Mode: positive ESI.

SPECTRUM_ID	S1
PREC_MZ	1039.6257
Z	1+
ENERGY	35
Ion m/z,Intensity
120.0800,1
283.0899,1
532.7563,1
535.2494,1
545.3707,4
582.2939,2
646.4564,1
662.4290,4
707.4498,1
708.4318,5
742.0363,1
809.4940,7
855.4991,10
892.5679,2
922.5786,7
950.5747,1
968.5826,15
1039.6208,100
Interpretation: Not annotated. Observed at 4.0 min.

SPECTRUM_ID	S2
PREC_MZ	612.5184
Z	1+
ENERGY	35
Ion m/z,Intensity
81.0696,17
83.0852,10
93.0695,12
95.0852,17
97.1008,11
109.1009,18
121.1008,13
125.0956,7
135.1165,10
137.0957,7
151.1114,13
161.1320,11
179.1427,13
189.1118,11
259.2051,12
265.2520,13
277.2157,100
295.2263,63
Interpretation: Ion C36H70NO6+, likely [M+NH4]+ of C36H66O6; structure open. Observed at 4.0 min.
Assigned peaks: 295.2263 C18H31O3+; 277.2157 C18H29O2+; 265.2520 C18H33O+; 259.2051 C18H27O+; 189.1118 C9H17O4+; 179.1427 C12H19O+; 161.1320 C12H17+; 151.1114 C10H15O+; 137.0957 C9H13O+; 135.1165 C10H15+; 125.0956 C8H13O+; 121.1008 C9H13+; 109.1009 C8H13+; 97.1008 C7H13+; 95.0852 C7H11+; 93.0695 C7H9+; 83.0852 C6H11+; 81.0696 C6H9+

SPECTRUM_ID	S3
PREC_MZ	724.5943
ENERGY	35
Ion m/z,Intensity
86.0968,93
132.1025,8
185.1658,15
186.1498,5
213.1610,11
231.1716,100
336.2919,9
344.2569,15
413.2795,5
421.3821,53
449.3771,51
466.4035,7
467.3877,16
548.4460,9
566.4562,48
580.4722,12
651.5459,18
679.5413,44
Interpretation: No annotation. Observed at 4.1 min.

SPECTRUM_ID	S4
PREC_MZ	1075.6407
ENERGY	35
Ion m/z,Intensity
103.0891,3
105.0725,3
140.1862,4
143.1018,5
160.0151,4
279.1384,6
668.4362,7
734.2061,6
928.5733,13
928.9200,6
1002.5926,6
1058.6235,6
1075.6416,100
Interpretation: No annotation. Observed at 4.1 min.

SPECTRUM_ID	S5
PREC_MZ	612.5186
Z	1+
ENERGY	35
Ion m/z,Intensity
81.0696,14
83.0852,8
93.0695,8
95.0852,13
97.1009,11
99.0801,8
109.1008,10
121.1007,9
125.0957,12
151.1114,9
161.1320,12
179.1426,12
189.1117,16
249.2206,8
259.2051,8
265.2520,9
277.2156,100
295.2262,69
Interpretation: Ion C36H70NO6+, likely [M+NH4]+ of C36H66O6; structure open. Observed at 4.1 min.
Assigned peaks: 295.2262 C18H31O3+; 277.2156 C18H29O2+; 265.2520 C18H33O+; 259.2051 C18H27O+; 249.2206 C17H29O+; 189.1117 C9H17O4+; 179.1426 C12H19O+; 161.1320 C12H17+; 151.1114 C10H15O+; 125.0957 C8H13O+; 121.1007 C9H13+; 109.1008 C8H13+; 99.0801 C6H11O+; 97.1009 C7H13+; 95.0852 C7H11+; 93.0695 C7H9+; 83.0852 C6H11+; 81.0696 C6H9+

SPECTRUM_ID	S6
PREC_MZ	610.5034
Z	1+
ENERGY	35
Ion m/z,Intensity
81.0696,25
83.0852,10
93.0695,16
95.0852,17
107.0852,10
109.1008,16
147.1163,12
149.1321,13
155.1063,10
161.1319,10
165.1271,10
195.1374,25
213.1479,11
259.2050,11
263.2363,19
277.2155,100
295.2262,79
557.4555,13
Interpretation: Ion C36H68NO6+, likely [M+NH4]+ of C36H64O6; structure open. Observed at 4.1 min.
Assigned peaks: 557.4555 C36H61O4+; 295.2262 C18H31O3+; 277.2155 C18H29O2+; 263.2363 C18H31O+; 259.2050 C18H27O+; 213.1479 C12H21O3+; 195.1374 C12H19O2+; 165.1271 C11H17O+; 161.1319 C12H17+; 155.1063 C9H15O2+; 149.1321 C11H17+; 147.1163 C11H15+; 109.1008 C8H13+; 107.0852 C8H11+; 95.0852 C7H11+; 93.0695 C7H9+; 83.0852 C6H11+; 81.0696 C6H9+

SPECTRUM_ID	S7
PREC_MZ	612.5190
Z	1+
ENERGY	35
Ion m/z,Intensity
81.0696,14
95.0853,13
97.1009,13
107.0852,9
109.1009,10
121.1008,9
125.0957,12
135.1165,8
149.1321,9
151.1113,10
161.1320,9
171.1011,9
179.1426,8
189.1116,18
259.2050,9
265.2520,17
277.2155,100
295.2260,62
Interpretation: Ion C36H70NO6+, likely [M+NH4]+ of C36H66O6; structure open. Observed at 4.2 min.
Assigned peaks: 295.2260 C18H31O3+; 277.2155 C18H29O2+; 265.2520 C18H33O+; 259.2050 C18H27O+; 189.1116 C9H17O4+; 179.1426 C12H19O+; 171.1011 C9H15O3+; 161.1320 C12H17+; 151.1113 C10H15O+; 149.1321 C11H17+; 135.1165 C10H15+; 125.0957 C8H13O+; 121.1008 C9H13+; 109.1009 C8H13+; 107.0852 C8H11+; 97.1009 C7H13+; 95.0853 C7H11+; 81.0696 C6H9+

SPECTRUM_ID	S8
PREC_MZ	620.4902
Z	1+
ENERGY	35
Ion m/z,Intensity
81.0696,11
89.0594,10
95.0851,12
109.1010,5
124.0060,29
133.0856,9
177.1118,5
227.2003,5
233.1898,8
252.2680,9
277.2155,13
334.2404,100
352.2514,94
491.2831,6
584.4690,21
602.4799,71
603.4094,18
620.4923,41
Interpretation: Ion C34H70NO6S+, likely [M+H]+ of C34H69NO6S; structure open. Class: Fatty Acyls. Observed at 4.2 min.
Structure candidates for C34H69NO6S [M+H]+, most likely first: Sulfobacin A, CC(C)CCCCCCCCCCCC(O)CC(=O)NC(CS(=O)(=O)O)C(O)CCCCCCCCCCCC(C)C, p=0.30; CCCCCCCCCCCCCCCC(O)C(=O)NC(CS(=O)(=O)O)C(O)CCCCCCCCCCCCCC, p=0.16; none of these, p=0.54
Assigned peaks: 620.4923 precursor; 602.4799 C34H68NO5S+; 584.4690 C34H66NO4S+; 352.2514 C17H38NO4S+; 334.2404 C17H36NO3S+; 277.2155 C18H29O2+; 252.2680 C17H34N+; 233.1898 C16H25O+; 227.2003 C14H27O2+; 124.0060 C2H6NO3S+; 109.1010 C8H13+; 95.0851 C7H11+; 81.0696 C6H9+

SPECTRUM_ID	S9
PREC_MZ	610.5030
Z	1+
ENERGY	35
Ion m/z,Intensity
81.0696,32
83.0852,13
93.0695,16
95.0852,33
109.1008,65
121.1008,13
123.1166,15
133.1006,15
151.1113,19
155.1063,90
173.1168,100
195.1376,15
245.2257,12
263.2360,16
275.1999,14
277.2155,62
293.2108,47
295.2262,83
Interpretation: Ion C36H68NO6+, likely [M+NH4]+ of C36H64O6; structure open. Class: Fatty Acyls. Observed at 4.2 min.
Assigned peaks: 295.2262 C18H31O3+; 293.2108 C18H29O3+; 277.2155 C18H29O2+; 275.1999 C18H27O2+; 263.2360 C18H31O+; 245.2257 C18H29+; 195.1376 C12H19O2+; 173.1168 C9H17O3+; 155.1063 C9H15O2+; 151.1113 C10H15O+; 133.1006 C10H13+; 123.1166 C9H15+; 121.1008 C9H13+; 109.1008 C8H13+; 95.0852 C7H11+; 93.0695 C7H9+; 83.0852 C6H11+; 81.0696 C6H9+

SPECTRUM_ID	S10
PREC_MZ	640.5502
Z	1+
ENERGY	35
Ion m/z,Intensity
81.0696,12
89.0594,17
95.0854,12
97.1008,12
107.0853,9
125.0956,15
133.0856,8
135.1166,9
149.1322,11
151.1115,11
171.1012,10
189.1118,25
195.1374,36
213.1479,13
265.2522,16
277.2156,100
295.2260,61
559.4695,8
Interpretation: Best formula C38H70O6 as [M+NH4]+; not identified further. Observed at 4.2 min.
Assigned peaks: 559.4695 C36H63O4+; 295.2260 C18H31O3+; 277.2156 C18H29O2+; 265.2522 C18H33O+; 213.1479 C12H21O3+; 195.1374 C12H19O2+; 189.1118 C9H17O4+; 171.1012 C9H15O3+; 151.1115 C10H15O+; 149.1322 C11H17+; 135.1166 C10H15+; 125.0956 C8H13O+; 107.0853 C8H11+; 97.1008 C7H13+; 95.0854 C7H11+; 81.0696 C6H9+

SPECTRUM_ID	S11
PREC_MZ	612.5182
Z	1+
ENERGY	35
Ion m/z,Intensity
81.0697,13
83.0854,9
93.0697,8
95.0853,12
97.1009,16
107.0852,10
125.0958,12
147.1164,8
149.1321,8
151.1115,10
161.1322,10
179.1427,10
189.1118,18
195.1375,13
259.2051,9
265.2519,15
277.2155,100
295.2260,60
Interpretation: Ion C36H70NO6+, likely [M+NH4]+ of C36H66O6; structure open. Observed at 4.2 min.
Assigned peaks: 295.2260 C18H31O3+; 277.2155 C18H29O2+; 265.2519 C18H33O+; 259.2051 C18H27O+; 195.1375 C12H19O2+; 189.1118 C9H17O4+; 179.1427 C12H19O+; 161.1322 C12H17+; 151.1115 C10H15O+; 149.1321 C11H17+; 147.1164 C11H15+; 125.0958 C8H13O+; 107.0852 C8H11+; 97.1009 C7H13+; 95.0853 C7H11+; 93.0697 C7H9+; 83.0854 C6H11+; 81.0697 C6H9+

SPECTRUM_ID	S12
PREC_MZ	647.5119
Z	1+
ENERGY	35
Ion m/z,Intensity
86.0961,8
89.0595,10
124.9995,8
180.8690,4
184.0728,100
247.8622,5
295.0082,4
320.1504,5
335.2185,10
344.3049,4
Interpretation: Ion C35H72N2O6P+, likely [M+H]+ of C35H71N2O6P; structure open. Class: Sphingolipids. Observed at 4.3 min.
Assigned peaks: 184.0728 C5H15NO4P+; 124.9995 C2H6O4P+; 86.0961 C5H12N+

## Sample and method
Instrument: Obitrap ID-X Tribrid
Run type: pooled QC
Method: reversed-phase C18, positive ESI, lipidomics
This injection: material: Bone
Dataset: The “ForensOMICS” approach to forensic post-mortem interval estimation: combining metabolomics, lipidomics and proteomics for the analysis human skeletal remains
